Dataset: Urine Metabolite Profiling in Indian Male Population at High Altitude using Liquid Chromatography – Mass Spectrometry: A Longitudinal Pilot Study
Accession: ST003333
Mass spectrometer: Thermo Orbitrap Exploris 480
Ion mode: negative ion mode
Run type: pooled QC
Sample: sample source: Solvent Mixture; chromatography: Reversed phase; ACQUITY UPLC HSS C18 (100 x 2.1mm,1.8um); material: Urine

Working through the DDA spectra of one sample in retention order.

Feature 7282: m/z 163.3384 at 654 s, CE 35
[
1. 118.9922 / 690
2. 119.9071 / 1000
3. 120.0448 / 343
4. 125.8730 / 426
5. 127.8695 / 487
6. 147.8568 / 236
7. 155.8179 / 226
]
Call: Not annotated.

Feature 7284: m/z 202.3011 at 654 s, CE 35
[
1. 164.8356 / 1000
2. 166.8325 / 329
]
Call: Not annotated.

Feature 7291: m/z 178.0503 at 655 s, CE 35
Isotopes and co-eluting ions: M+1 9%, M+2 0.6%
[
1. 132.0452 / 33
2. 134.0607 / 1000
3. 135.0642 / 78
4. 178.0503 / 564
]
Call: The ion is C9H8NO3-.

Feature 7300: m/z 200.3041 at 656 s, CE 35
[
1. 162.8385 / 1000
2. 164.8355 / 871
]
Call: Unassigned.

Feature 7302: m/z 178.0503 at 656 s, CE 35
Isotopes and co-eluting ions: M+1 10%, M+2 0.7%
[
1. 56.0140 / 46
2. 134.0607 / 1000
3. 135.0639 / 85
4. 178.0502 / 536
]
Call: Fragments: 134.0607 C8H8NO-, 56.0140 C2H2NO-. The ion is C9H8NO3-.

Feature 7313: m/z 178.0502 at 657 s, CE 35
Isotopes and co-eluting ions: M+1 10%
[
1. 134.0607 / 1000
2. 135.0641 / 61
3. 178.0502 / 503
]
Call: The ion is C9H8NO3-.

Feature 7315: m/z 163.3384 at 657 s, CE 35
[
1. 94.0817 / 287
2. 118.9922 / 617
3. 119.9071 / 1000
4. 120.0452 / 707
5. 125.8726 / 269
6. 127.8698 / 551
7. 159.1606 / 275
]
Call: Not annotated.

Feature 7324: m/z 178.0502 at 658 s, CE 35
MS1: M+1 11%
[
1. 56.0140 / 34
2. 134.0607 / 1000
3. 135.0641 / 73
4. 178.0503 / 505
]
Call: The ion is C9H8NO3-.

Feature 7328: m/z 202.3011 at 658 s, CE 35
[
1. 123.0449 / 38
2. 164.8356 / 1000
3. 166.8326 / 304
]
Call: Unassigned.

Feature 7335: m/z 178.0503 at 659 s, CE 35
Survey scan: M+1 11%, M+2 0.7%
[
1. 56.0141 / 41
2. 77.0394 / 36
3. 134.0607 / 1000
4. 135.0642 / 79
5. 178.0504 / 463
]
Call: The ion is C9H8NO3-.

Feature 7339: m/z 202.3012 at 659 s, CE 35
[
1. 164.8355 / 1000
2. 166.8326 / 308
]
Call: No confident match or formula.

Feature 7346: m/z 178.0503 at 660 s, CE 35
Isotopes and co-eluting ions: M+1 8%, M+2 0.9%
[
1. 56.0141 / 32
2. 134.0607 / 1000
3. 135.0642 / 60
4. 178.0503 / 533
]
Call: The ion is C9H8NO3-.

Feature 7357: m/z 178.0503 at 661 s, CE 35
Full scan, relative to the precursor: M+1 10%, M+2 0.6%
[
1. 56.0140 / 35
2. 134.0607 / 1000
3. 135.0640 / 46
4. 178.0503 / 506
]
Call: The ion is C9H8NO3-.

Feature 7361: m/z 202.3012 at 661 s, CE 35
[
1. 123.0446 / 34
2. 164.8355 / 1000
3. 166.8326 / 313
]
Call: Not annotated.

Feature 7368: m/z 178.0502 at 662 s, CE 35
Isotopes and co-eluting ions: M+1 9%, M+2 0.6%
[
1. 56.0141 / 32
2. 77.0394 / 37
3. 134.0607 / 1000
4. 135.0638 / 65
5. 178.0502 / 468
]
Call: The ion is C9H8NO3-.

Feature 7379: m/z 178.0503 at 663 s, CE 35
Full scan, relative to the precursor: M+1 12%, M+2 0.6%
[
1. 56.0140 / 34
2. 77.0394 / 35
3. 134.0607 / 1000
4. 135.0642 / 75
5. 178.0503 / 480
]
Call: The ion is C9H8NO3-.

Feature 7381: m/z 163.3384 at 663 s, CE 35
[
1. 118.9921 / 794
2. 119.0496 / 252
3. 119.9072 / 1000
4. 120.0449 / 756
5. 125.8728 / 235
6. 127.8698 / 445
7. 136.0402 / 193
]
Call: Unknown.

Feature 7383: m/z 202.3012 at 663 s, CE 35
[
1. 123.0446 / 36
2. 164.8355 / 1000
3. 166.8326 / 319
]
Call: Unassigned.

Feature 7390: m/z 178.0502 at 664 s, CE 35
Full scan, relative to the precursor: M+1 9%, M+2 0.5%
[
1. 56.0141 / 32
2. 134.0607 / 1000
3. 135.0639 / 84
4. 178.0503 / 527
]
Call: The ion is C9H8NO3-.

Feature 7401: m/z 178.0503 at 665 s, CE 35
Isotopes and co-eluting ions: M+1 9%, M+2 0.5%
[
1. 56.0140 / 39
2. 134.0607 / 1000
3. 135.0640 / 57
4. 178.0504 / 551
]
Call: The ion is C9H8NO3-.

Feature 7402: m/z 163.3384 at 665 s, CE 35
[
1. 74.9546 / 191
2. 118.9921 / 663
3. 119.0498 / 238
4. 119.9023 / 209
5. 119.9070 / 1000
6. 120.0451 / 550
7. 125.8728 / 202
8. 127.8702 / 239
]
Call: Unknown.

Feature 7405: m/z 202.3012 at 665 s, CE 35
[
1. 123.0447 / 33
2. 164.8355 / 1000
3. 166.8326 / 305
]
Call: No confident match or formula.

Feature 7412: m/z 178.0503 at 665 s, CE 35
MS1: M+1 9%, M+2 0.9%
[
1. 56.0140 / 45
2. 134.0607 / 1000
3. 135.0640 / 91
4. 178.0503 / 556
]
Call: Fragments: 134.0607 C8H8NO-, 56.0140 C2H2NO-. The ion is C9H8NO3-.

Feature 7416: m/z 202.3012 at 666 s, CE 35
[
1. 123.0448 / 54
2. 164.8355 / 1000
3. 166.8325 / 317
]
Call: Not annotated.

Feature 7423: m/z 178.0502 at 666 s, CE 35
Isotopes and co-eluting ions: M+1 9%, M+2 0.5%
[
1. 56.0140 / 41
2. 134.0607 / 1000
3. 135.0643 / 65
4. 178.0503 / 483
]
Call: Fragments: 134.0607 C8H8NO-, 56.0140 C2H2NO-. The ion is C9H8NO3-.

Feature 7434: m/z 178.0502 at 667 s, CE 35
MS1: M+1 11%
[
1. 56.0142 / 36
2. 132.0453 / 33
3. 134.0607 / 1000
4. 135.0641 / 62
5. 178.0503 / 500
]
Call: The ion is C9H8NO3-.

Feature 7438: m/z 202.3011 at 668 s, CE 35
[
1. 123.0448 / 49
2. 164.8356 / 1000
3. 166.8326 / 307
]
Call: No annotation.

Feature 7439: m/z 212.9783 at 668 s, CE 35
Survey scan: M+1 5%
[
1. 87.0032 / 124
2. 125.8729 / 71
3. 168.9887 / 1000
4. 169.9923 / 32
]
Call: C4HF7O2, seen as [M-H]-; assigned to PFBA, O=C(O)C(F)(F)C(F)(F)C(F)(F)F. Likely class: Alkyl halides.
Possible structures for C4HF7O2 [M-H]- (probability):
PFBA, O=C(O)C(F)(F)C(F)(F)C(F)(F)F 95%
none of these 5%

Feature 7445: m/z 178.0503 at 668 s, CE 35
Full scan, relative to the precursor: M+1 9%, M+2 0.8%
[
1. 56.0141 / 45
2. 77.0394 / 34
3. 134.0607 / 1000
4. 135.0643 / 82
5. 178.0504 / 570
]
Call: The ion is C9H8NO3-.

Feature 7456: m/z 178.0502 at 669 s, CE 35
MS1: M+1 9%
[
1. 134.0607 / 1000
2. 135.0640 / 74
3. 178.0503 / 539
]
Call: The ion is C9H8NO3-.
